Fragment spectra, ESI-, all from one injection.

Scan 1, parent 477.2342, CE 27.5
59.0138 <23> "C2H3O2-"
71.0139 <22> "C3H3O2-"
85.0296 <9> "C4H5O2-"
89.0245 <10> "C3H5O3-"
101.0246 <16> "C4H5O3-"
165.1286 <11> "C11H17O-"
183.1391 <87> "C11H19O2-"
267.1082 <9> "C10H19O8-"
301.0353 <9>
477.2340 <100> "precursor"
Annotation: C22H37O11-; most likely C22H38O11 as [M-H]-. No structure assigned. Confidence 0.98.

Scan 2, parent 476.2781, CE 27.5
78.9591 <17> "O3P-"
152.9961 <3>
171.0067 <3>
214.0481 <3>
279.2328 <100> "C18H31O2-"
280.2363 <8>
300.9987 <3>
305.2483 <6>
306.2520 <10>
476.2776 <19> "precursor"
Annotation: lysophosphatidylethanolamine; LPE 18:2; C23H44NO7P; [M-H]-.

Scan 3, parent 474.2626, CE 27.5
78.9591 <100> "O3P-"
96.9697 <8> "H2O4P-"
140.0119 <4>
152.9960 <16> "C3H6O5P-"
171.0066 <17> "C3H8O6P-"
196.0380 <5> "C5H11NO5P-"
277.2172 <51> "C18H29O2-"
278.2206 <3>
474.2628 <73> "precursor"
Annotation: LPE 18:3, C23H42NO7P, [M-H]-; lysophosphatidylethanolamine by its class-specific fragments.

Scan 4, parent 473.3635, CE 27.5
189.1287 <1> "C13H17O-"
191.1443 <2> "C13H19O-"
205.1602 <2> "C14H21O-"
207.1755 <7> "C14H23O-"
265.1807 <12> "C16H25O3-"
267.1960 <4> "C16H27O3-"
413.3439 <1> "C28H45O2- (C2H4O2 lost)"
429.3738 <17> "C29H49O2- (CO2 lost)"
430.3775 <2>
473.3644 <100> "precursor"
Annotation: Composition C30H49O4-; not identified further. Confidence 0.98.

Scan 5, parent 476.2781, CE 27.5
78.9591 <51> "O3P-"
140.0121 <5> "C2H7NO4P-"
152.9960 <8> "C3H6O5P-"
171.0064 <6> "C3H8O6P-"
196.0381 <11> "C5H11NO5P-"
279.2327 <100> "C18H31O2-"
280.2363 <8>
300.9988 <6>
301.0354 <5>
476.2780 <52> "precursor"
Annotation: LPE 18:2, C23H44NO7P, [M-H]-; lysophosphatidylethanolamine by its class-specific fragments.

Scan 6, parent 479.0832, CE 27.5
61.9883 <6>
214.0273 <8>
242.0221 <6>
259.0246 <6> "C13H7O6-"
270.0172 <7>
271.0245 <40>
287.0198 <23>
316.0225 <100> "C15H8O8-•"
317.0290 <19>
479.0827 <89> "precursor"
Annotation: [M-H]- of Myricetin-3-O-galactoside (C21H20O13); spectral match. O=c1c(OC2OC(CO)C(O)C(O)C2O)c(-c2cc(O)c(O)c(O)c2)oc2cc(O)cc(O)c12 No standard was run, so an isomer is possible. Class: Flavonoids.

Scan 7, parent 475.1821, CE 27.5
59.0138 <42> "C2H3O2-"
60.9931 <15> "CHO3-"
71.0138 <22> "C3H3O2-"
88.9882 <100> "C2HO4-"
89.0245 <15> "C3H5O3-"
101.0246 <21> "C4H5O3-"
125.0246 <18> "C6H5O3-"
131.0351 <15> "C5H7O4-"
168.0066 <15> "C7H4O5-•"
283.1188 <47> "C14H19O6-"
Annotation: Composition C21H31O12-; not identified further. Confidence 0.99.

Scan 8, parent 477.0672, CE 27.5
107.0140 <5>
109.0296 <3> "C6H5O2-"
121.0297 <4> "C7H5O2-"
151.0039 <19>
163.0038 <3>
178.9988 <9>
255.0293 <3>
301.0353 <100> "C15H9O7-"
302.0387 <9>
477.0675 <20> "precursor"
Annotation: Level 2: Quercetin-3-O-glucuronide | C21H18O13 | [M-H]- | O=C(O)C1OC(Oc2c(-c3ccc(O)c(O)c3)oc3cc(O)cc(O)c3c2=O)C(O)C(O)C1O Isomers are not excluded. Compound class: Phenylpropanoids and polyketides / Flavonoids.

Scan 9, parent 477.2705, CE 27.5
59.0138 <100> "C2H3O2-"
71.0139 <46> "C3H3O2-"
85.0296 <19> "C4H5O2-"
89.0245 <20> "C3H5O3-"
101.0246 <35> "C4H5O3-"
113.0247 <22> "C5H5O3-"
161.0458 <25> "C6H9O5-"
165.1286 <30> "C11H17O-"
183.1392 <75> "C11H19O2-"
417.2494 <59> "C21H37O8- (C2H4O2 lost)"
Annotation: Composition C23H41O10-; not identified further. Likely class: Prenol lipids. Confidence 0.99.

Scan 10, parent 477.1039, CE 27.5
59.0138 <25> "C2H3O2-"
89.0246 <13> "C3H5O3-"
137.0247 <42> "C7H5O3-"
165.0196 <52> "C8H5O4-"
202.9987 <28>
208.0015 <43>
209.0093 <74> "C9H5O6-"
246.9884 <100>
301.0353 <12> "C15H9O7-"
417.2497 <11>
Annotation: C22H21O12-; most likely C22H22O12 as [M-H]-. No structure assigned. Confidence 0.81.

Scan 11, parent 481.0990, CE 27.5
122.0375 <15> "C7H6O2-•"
123.0090 <26>
123.0455 <19> "C7H7O2-"
125.0246 <68> "C6H5O3-"
151.0040 <21>
169.0145 <98> "C7H5O5-"
313.0564 <22> "C13H13O9-"
437.1090 <83> "C20H21O11- (CO2 lost)"
463.0883 <53> "C21H19O12- (H2O lost)"
481.0987 <100> "precursor"
Annotation: C21H21O13-; most likely C21H22O13 as [M-H]-. No structure assigned. Likely class: Organooxygen compounds. Confidence 0.97.

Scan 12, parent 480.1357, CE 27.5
61.9883 <31>
108.0219 <10>
123.0091 <14>
125.0246 <30> "C6H5O3-"
151.0038 <13>
152.0117 <17> "C7H4O4-•"
167.0351 <9> "C8H7O4-"
169.0144 <43> "C7H5O5-"
313.0564 <19> "C13H13O9-"
417.1401 <100>
Annotation: The ion is best explained as C18H26NO14-.

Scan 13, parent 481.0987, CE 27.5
107.0140 <9>
108.0220 <14> "C6H4O2-•"
123.0091 <10>
125.0246 <56> "C6H5O3-"
152.0117 <28> "C7H4O4-•"
167.0353 <23> "C8H7O4-"
169.0145 <78> "C7H5O5-"
313.0565 <47> "C13H13O9-"
418.1438 <20>
481.0985 <100> "precursor"
Annotation: Composition C21H21O13-; not identified further. Likely class: Tannins. Confidence 1.00.

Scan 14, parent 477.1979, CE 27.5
59.0138 <74> "C2H3O2-"
61.9883 <21>
71.0139 <32> "C3H3O2-"
85.0296 <19> "C4H5O2-"
113.0246 <19> "C5H5O3-"
165.1286 <22> "C11H17O-"
183.1392 <100> "C11H19O2-"
301.0354 <28>
417.2491 <18>
477.1992 <75> "precursor"
Annotation: Composition C21H33O12-; not identified further. Confidence 0.99.

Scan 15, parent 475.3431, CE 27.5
61.9883 <18>
85.0660 <24> "C5H9O-"
305.2487 <12> "C20H33O2-"
359.2944 <4>
375.3269 <60> "C25H43O2-"
376.3300 <5>
415.3221 <28> "C27H43O3- (C2H4O2 lost)"
419.3168 <26> "C26H43O4- (C3H4O lost)"
457.3355 <6>
475.3433 <100> "precursor"
Annotation: The ion is best explained as C29H47O5-.

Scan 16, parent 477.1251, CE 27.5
59.0138 <5> "C2H3O2-"
71.0138 <6> "C3H3O2-"
123.0090 <9>
125.0246 <22> "C6H5O3-"
151.0039 <8>
169.0144 <29> "C7H5O5-"
211.0248 <7> "C9H7O6-"
271.0457 <15> "C11H11O8-"
300.9987 <8>
477.1249 <100> "precursor"
Annotation: Composition C19H25O14-; not identified further. Confidence 1.00.

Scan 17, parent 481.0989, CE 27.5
123.0090 <6>
123.0454 <4> "C7H7O2-"
124.0169 <17> "C6H4O3-•"
125.0247 <34> "C6H5O3-"
149.9961 <31>
167.0352 <13> "C8H7O4-"
168.0067 <55> "C7H4O5-•"
169.0146 <6> "C7H5O5-"
331.0666 <4>
481.0985 <100> "precursor"
Annotation: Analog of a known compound (COc1cc(C(=O)O)ccc1OC1OC(COC(=O)c2ccc(O)c(O)c2)C(O)C(O)C1O); mass difference +15.9949, +O. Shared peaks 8, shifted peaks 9. Formula C21H22O13, [M-H]-. The formula is firmer than the structure.

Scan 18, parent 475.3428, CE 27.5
61.9883 <2>
78.9591 <21>
85.0660 <6> "C5H9O-"
123.0818 <11> "C8H11O-"
152.9961 <4>
171.0065 <5>
207.1389 <6> "C13H19O2-"
209.1547 <25> "C13H21O2-"
431.3560 <3>
475.3434 <100> "precursor"
Annotation: Composition C29H47O5-; not identified further. Confidence 0.91.

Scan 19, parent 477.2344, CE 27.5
59.0138 <64> "C2H3O2-"
71.0139 <34> "C3H3O2-"
89.0246 <15> "C3H5O3-"
101.0245 <30> "C4H5O3-"
113.0247 <16> "C5H5O3-"
161.0458 <16> "C6H9O5-"
165.1286 <21> "C11H17O-"
183.1392 <80> "C11H19O2-"
417.2492 <35>
477.2346 <100> "precursor"
Annotation: C22H37O11-; most likely C22H38O11 as [M-H]-. No structure assigned. Confidence 0.98.

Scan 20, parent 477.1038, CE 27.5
243.0296 <43> "C13H7O5-"
257.0454 <11> "C14H9O5-"
270.0167 <10>
271.0246 <45>
285.0404 <27> "C15H9O6-"
286.0475 <9>
299.0197 <10>
314.0432 <54> "C16H10O7-•"
315.0502 <10>
477.1039 <100> "precursor"
Annotation: Neutral formula C22H22O12 ([M-H]-); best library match Isorhamnetin-3-O-glucoside, SMILES COc1cc(-c2oc3cc(O)cc(O)c3c(=O)c2OC2OC(CO)C(O)C(O)C2O)ccc1O. Isomers are not excluded. Belongs to Flavonoids.

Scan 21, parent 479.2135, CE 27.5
59.0138 <66> "C2H3O2-"
61.9883 <27>
71.0139 <51> "C3H3O2-"
89.0245 <52> "C3H5O3-"
101.0247 <33> "C4H5O3-"
179.1079 <53> "C11H15O2-"
191.1081 <28> "C12H15O2-"
239.1288 <37> "C13H19O4-"
257.1395 <100> "C13H21O5-"
419.1927 <97> "C19H31O10- (C2H4O2 lost)"
Annotation: Composition C21H35O12-; not identified further. Confidence 1.00.

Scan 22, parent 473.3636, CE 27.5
57.0346 <1> "C3H5O-"
59.0137 <1> "C2H3O2-"
61.9883 <2>
81.0713 <1> "C6H9-"
153.0924 <1> "C9H13O2-"
313.2547 <1> "C22H33O-"
373.2750 <11> "C24H37O3-"
374.2780 <1>
401.3063 <1> "C26H41O3- (C4H8O lost)"
473.3654 <100> "precursor"
Annotation: Composition C30H49O4-; not identified further. Likely class: Prenol lipids. Confidence 0.97.

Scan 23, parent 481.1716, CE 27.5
59.0138 <4> "C2H3O2-"
61.9883 <12>
71.0139 <5> "C3H3O2-"
101.0247 <4> "C4H5O3-"
108.0219 <49> "C6H4O2-•"
109.0298 <42> "C6H5O2-"
152.0117 <56> "C7H4O4-•"
153.0196 <23> "C7H5O4-"
315.0717 <4> "C13H15O9-"
481.1713 <100> "precursor"
Annotation: Composition C23H29O11-; not identified further. Likely class: Saccharolipids. Confidence 1.00.

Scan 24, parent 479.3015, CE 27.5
71.0502 <2> "C4H7O-"
97.0660 <4> "C6H9O-"
311.2219 <2>
317.2848 <2> "C22H37O-"
331.2275 <3> "C21H31O3-"
417.3012 <12> "C26H41O4- (CH2O3 lost)"
435.3127 <5> "C26H43O5- (CO2 lost)"
461.2911 <21> "C27H41O6- (H2O lost)"
462.2948 <3>
479.3017 <100> "precursor"
Annotation: C27H43O7-; most likely C27H44O7 as [M-H]-. No structure assigned. Confidence 0.99.

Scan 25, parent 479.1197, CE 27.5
59.0138 <27> "C2H3O2-"
61.9883 <35>
125.0246 <41> "C6H5O3-"
150.0325 <27> "C8H6O3-•"
165.0559 <27> "C9H9O3-"
169.0145 <57> "C7H5O5-"
211.0249 <68> "C9H7O6-"
271.0458 <100> "C11H11O8-"
316.0224 <72> "C15H8O8-•"
479.1185 <51> "precursor"
Annotation: Composition C22H23O12-; not identified further. Confidence 0.96.

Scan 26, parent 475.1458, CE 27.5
59.0138 <18> "C2H3O2-"
88.9882 <62> "C2HO4-"
89.0245 <16> "C3H5O3-"
125.0246 <27> "C6H5O3-"
168.0066 <17> "C7H4O5-•"
169.0144 <42> "C7H5O5-"
211.0249 <65> "C9H7O6-"
271.0457 <61> "C11H11O8-"
323.1347 <22> "C13H23O9-"
475.1453 <100> "precursor"
Annotation: C20H27O13-; most likely C20H28O13 as [M-H]-. No structure assigned. Confidence 0.99.

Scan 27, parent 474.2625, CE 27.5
59.0138 <2>
61.9882 <2>
78.9591 <29> "O3P-"
140.0120 <2>
152.9960 <4> "C3H6O5P-"
171.0065 <4> "C3H8O6P-"
214.0486 <3>
277.2172 <100> "C18H29O2-"
278.2207 <8>
474.2631 <25> "precursor"
Annotation: lysophosphatidylethanolamine; LPE 18:3; C23H42NO7P; [M-H]-.

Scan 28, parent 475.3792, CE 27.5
61.9882 <1>
85.0660 <2> "C5H9O-"
139.1129 <1> "C9H15O-"
289.2531 <1> "C20H33O-"
413.3792 <3> "C29H49O- (CH2O3 lost)"
415.3579 <1> "C28H47O2- (C2H4O2 lost)"
429.3734 <1> "C29H49O2- (CH2O2 lost)"
431.3901 <1> "C29H51O2- (CO2 lost)"
475.3793 <100> "precursor"
Annotation: Composition C30H51O4-; not identified further. Confidence 0.99.

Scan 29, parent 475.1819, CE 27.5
59.0138 <7> "C2H3O2-"
60.9931 <13> "CHO3-"
71.0139 <4> "C3H3O2-"
88.9882 <100> "C2HO4-"
89.0245 <14> "C3H5O3-"
125.0247 <7> "C6H5O3-"
169.0144 <9> "C7H5O5-"
211.0250 <10> "C9H7O6-"
271.0457 <11> "C11H11O8-"
323.1342 <5> "C13H23O9-"
Annotation: Precursor ion composition C21H31O12-; no structure assigned.

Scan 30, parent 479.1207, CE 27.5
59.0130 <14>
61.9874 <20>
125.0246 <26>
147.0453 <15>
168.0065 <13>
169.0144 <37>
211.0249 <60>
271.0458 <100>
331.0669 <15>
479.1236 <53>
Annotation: No confident match or formula.

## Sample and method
Organism listed for the study: Quercus aliena var. acutiserrata
Instrument: Q Exactive
Project: Reference metabolome of Quercus aliena var. acutiserrata, several tissues, redundant spectra removed
